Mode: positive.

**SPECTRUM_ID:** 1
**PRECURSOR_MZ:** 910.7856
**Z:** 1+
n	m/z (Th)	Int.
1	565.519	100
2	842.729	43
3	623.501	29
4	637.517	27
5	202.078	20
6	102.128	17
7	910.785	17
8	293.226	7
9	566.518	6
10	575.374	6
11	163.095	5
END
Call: Ion formula C58H104NO6+; adduct and structure open. Likely class: Glycerolipids. Retention time: 12.1 min. Energy setting: 23.
Peak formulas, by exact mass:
m/z 293.226 C22H29+
m/z 565.519 C36H69O4+
m/z 910.785 precursor

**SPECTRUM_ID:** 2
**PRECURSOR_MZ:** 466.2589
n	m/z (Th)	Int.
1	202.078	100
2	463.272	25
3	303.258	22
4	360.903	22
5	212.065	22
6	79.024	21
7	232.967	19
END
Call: Unknown. Retention time: 10.0 min. Energy setting: 23.

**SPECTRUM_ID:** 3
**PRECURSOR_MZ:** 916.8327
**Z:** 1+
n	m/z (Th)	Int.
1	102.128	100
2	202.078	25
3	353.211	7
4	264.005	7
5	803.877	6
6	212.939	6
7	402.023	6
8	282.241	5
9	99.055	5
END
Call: Ion formula C58H110NO6+; adduct and structure open. Retention time: 11.4 min. Energy setting: 23.
Peak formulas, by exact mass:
m/z 353.211 C23H29O3+

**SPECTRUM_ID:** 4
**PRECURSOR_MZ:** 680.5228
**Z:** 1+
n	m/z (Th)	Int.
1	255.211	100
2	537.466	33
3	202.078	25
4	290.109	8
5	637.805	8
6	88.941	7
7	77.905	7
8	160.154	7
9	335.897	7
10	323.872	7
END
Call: Ion formula C38H75KNO6+; adduct and structure open. This ion alone may not settle the call. Retention time: 10.6 min. Energy setting: 23.
Peak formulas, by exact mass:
m/z 255.211 C19H27+

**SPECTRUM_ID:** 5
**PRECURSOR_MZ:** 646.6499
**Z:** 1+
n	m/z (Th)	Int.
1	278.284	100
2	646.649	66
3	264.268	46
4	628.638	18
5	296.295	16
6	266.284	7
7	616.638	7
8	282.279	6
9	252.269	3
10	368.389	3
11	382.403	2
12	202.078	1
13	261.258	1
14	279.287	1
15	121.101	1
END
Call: Ion formula C43H84NO2+; adduct and structure open. Likely class: Sphingolipids. Retention time: 9.5 min. Energy setting: 23.
Peak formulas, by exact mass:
m/z 264.268 C18H34N+
m/z 266.284 C18H36N+
m/z 278.284 C19H36N+
m/z 282.279 C18H36NO+
m/z 296.295 C19H38NO+
m/z 616.638 C42H82NO+ loss of CH2O
m/z 628.638 C43H82NO+ loss of H2O
m/z 646.649 precursor

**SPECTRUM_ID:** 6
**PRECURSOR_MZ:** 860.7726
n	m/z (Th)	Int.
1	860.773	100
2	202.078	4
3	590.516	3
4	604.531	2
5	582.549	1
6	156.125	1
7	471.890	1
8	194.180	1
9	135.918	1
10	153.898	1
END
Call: Unassigned. Retention time: 12.3 min. Energy setting: 23.

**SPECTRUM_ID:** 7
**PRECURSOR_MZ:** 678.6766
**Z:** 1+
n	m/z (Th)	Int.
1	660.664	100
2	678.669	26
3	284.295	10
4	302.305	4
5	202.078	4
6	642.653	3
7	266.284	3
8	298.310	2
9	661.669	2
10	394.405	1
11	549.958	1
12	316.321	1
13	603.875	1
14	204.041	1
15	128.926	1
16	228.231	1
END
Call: Ion C44H88NO3+, likely [M+H]+ of C44H87NO3; structure open. Likely class: Sphingolipids. Retention time: 9.6 min. Energy setting: 23.
Peak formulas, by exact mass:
m/z 284.295 C18H38NO+
m/z 302.305 C18H40NO2+
m/z 660.664 C44H86NO2+ loss of H2O
m/z 678.669 precursor

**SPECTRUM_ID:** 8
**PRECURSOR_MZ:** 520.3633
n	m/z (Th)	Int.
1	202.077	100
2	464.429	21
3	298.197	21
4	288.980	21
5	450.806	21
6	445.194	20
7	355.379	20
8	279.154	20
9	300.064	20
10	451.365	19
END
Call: Unassigned. Retention time: 9.8 min. Energy setting: 23.

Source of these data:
Source: Homo sapiens
Mass spectrometer: Thermo Orbitrap Exploris 240
Time: 24 hours post infection
Strain: HFF-hTERT fibroblasts
Treatment: HCMV infection (TB40/E-GFP)
Material: cultured fibroblast cells
Sample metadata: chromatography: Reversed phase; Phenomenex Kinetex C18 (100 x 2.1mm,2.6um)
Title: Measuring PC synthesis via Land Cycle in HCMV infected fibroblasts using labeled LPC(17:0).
